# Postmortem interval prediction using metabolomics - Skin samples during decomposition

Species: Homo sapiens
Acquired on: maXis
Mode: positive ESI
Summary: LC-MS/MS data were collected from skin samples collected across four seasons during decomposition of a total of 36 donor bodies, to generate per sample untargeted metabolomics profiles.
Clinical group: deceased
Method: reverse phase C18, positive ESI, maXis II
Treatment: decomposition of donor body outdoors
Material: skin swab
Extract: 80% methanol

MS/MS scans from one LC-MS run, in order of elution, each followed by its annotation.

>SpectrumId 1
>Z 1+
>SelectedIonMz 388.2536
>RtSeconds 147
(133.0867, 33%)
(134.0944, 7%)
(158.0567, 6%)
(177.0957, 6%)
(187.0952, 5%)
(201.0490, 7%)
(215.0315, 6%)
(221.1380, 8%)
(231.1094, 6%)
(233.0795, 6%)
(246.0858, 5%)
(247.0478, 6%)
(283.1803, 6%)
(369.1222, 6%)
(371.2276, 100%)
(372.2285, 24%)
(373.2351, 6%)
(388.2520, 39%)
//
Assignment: The ion is C16H38NO9+. This ion alone may not settle the call. Estimated probability 0.91.
Peaks: 133.0867 C6H13O3+; 187.0952 C9H15O4+; 371.2276 C16H35O9+ (loss of NH3); 388.2520 C16H38NO9+ (precursor)

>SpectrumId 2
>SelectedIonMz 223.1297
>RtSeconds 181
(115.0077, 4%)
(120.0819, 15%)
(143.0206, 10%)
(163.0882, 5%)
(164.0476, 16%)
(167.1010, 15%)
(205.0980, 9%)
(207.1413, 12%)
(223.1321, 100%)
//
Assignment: Unassigned.

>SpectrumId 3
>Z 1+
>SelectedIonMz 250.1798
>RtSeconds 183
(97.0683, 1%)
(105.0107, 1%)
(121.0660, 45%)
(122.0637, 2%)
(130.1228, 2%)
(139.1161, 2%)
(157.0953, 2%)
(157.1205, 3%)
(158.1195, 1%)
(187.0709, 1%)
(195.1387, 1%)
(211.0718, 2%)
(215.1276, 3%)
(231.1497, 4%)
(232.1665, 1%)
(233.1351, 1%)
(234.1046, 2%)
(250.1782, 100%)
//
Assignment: The ion is C15H24NO2+. Estimated probability 0.95.
Peaks: 121.0660 C8H9O+; 250.1782 C15H24NO2+ (precursor)

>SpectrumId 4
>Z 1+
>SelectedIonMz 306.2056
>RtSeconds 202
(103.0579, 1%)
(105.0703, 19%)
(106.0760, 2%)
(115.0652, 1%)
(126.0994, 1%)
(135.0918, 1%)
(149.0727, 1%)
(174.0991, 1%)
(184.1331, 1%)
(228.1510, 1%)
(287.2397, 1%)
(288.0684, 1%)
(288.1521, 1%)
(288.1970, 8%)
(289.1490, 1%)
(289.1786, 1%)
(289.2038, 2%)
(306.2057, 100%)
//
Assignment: C18H28NO3+; most likely C18H27NO3 as [M+H]+. No structure assigned. Estimated probability 0.92.
Peaks: 105.0703 C8H9+; 288.1970 C18H26NO2+ (loss of H2O); 289.1786 C18H25O3+ (loss of NH3); 306.2057 C18H28NO3+ (precursor)

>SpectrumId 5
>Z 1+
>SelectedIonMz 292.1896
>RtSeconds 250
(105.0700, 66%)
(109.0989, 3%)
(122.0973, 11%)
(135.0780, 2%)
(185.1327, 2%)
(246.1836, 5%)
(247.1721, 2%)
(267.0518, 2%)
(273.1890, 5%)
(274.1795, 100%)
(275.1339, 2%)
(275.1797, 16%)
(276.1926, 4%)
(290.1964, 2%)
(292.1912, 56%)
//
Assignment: C17H26NO3+; most likely C17H25NO3 as [M+H]+. No structure assigned. Likely class: Fatty Acyls. Estimated probability 0.96.
Peaks: 105.0700 C8H9+; 122.0973 C8H12N+; 246.1836 C16H24NO+ (loss of CH2O2); 274.1795 C17H24NO2+ (loss of H2O); 292.1912 C17H26NO3+ (precursor)
Chance of each structure for C17H25NO3 [M+H]+: 9-oxo-9-(2-phenylethylamino)nonanoic acid, O=C(O)CCCCCCCC(=O)NCCc1ccccc1 (in silico) (0.19); 9-hydroxy-8-oxo-N-(2-phenylethyl)nonanamide, O=C(CO)CCCCCCC(=O)NCCc1ccccc1 (0.04); something else (0.77)

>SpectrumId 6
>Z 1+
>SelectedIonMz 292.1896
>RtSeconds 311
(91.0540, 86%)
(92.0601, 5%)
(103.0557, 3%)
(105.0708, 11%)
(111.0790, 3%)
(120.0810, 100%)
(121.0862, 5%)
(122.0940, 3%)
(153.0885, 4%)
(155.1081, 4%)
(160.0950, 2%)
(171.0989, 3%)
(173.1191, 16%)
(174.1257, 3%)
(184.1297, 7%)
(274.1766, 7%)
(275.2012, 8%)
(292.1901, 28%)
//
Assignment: The ion is C17H26NO3+. Estimated probability 1.00.
Peaks: 91.0540 C7H7+; 105.0708 C8H9+; 120.0810 C8H10N+; 155.1081 C9H15O2+; 173.1191 C9H17O3+; 292.1901 C17H26NO3+ (precursor)

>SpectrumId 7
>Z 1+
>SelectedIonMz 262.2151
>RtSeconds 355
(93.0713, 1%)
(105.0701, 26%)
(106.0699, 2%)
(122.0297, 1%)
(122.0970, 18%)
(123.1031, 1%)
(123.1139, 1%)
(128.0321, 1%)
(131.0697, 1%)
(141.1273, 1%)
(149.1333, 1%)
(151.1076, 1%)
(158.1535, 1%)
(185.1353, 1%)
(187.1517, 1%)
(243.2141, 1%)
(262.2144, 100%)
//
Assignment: C17H28NO+; most likely C17H27NO as [M+H]+. No structure assigned. Estimated probability 0.94.
Peaks: 105.0701 C8H9+; 122.0970 C8H12N+; 262.2144 C17H28NO+ (precursor)
Chance of each structure for C17H27NO [M+H]+: N-(2-phenylethyl)nonanamide, CCCCCCCCC(=O)NCCc1ccccc1 (in silico) (0.17); 7-methyl-N-(2-phenylethyl)octanamide, CC(C)CCCCCC(=O)NCCc1ccccc1 (0.05); something else (0.78)

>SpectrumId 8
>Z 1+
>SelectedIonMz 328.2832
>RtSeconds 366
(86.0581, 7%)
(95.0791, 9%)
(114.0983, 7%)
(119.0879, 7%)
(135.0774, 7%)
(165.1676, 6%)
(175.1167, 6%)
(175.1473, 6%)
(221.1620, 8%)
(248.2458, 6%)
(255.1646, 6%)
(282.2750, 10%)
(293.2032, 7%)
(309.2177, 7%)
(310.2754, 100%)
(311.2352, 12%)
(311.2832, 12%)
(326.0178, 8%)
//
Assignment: The ion is C19H38NO3+. Estimated probability 0.93.
Peaks: 175.1473 C13H19+; 310.2754 C19H36NO2+ (loss of H2O)

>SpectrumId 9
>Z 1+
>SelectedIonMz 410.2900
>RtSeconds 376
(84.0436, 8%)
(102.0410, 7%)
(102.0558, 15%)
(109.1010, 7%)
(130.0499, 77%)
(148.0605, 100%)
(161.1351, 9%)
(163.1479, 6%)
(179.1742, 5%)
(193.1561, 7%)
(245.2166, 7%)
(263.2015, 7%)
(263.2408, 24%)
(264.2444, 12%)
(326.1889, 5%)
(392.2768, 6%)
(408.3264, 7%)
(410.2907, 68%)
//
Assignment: C23H40NO5+; most likely C23H39NO5 as [M+H]+. No structure assigned. Likely class: Carboxylic acids and derivatives. Estimated probability 0.90.
Peaks: 84.0436 C4H6NO+; 102.0558 C4H8NO2+; 109.1010 C8H13+; 130.0499 C5H8NO3+; 148.0605 C5H10NO4+; 163.1479 C12H19+; 263.2015 C17H27O2+; 392.2768 C23H38NO4+ (loss of H2O); 410.2907 C23H40NO5+ (precursor)

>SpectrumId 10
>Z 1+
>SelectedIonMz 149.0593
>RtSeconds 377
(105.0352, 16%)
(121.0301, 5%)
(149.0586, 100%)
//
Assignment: The ion is C9H9O2+. Estimated probability 1.00.
Peaks: 105.0352 C7H5O+ (loss of C2H4O); 121.0301 C7H5O2+ (loss of C2H4); 149.0586 C9H9O2+ (precursor)
Chance of each structure: 2-Hydroxyethyl benzoate, O=C(OCCO)c1ccccc1 as [M+H-H2O]+ (0.06); Vinyl benzoate, C=COC(=O)c1ccccc1 as [M+H]+ (0.06); something else (0.88)

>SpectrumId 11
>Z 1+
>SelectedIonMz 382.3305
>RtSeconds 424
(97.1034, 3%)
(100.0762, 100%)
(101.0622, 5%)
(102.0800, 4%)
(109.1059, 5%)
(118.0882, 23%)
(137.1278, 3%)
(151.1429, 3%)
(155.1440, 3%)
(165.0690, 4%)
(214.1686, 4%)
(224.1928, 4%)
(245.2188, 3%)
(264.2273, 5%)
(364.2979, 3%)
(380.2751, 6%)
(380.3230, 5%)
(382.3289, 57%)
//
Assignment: C23H44NO3+; most likely C23H43NO3 as [M+H]+. No structure assigned. Estimated probability 0.92.
Peaks: 100.0762 C5H10NO+; 382.3289 C23H44NO3+ (precursor)
Chance of each structure for C23H45NO4 [M+H-H2O]+: CCCCCCCCCCCCCCCC(O)CC(=O)NCCCCC(=O)O (in silico) (0.08); something else (0.92)

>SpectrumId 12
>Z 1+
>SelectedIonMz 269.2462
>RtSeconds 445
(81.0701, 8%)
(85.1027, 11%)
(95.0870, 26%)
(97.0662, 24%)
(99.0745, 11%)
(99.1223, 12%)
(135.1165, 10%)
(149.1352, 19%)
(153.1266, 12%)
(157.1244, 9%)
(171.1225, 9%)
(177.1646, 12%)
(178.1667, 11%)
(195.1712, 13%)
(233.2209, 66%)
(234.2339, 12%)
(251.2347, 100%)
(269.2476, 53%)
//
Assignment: The ion is C17H33O2+. Estimated probability 0.98.
Peaks: 81.0701 C6H9+; 85.1027 C6H13+; 95.0870 C7H11+; 97.0662 C6H9O+; 135.1165 C10H15+; 153.1266 C10H17O+; 251.2347 C17H31O+ (loss of H2O); 269.2476 C17H33O2+ (precursor)

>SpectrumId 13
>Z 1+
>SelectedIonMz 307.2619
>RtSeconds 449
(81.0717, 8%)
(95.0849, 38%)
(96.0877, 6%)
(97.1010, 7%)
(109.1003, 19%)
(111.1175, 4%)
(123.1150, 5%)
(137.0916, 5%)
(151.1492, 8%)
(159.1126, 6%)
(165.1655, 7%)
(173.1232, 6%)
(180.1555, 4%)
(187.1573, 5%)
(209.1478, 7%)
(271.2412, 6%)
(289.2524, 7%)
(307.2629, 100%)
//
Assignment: The ion is C20H35O2+. Likely class: Fatty Acyls. Estimated probability 0.99.
Peaks: 81.0717 C6H9+; 95.0849 C7H11+; 97.1010 C7H13+; 109.1003 C8H13+; 111.1175 C8H15+; 151.1492 C11H19+; 165.1655 C12H21+; 271.2412 C20H31+ (loss of 2 H2O); 289.2524 C20H33O+ (loss of H2O); 307.2629 C20H35O2+ (precursor)

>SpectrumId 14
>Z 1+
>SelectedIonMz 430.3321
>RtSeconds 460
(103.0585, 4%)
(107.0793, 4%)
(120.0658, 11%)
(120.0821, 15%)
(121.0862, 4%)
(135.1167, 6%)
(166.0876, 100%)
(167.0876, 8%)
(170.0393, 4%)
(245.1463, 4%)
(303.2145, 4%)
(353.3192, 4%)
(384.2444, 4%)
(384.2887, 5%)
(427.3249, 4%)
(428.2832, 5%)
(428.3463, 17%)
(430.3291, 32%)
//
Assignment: The ion is C27H44NO3+. Estimated probability 0.90.
Peaks: 120.0658 C4H10NO3+; 120.0821 C8H10N+; 135.1167 C10H15+; 166.0876 C9H12NO2+; 384.2887 C25H38NO2+ (loss of C2H6O); 430.3291 C27H44NO3+ (precursor)
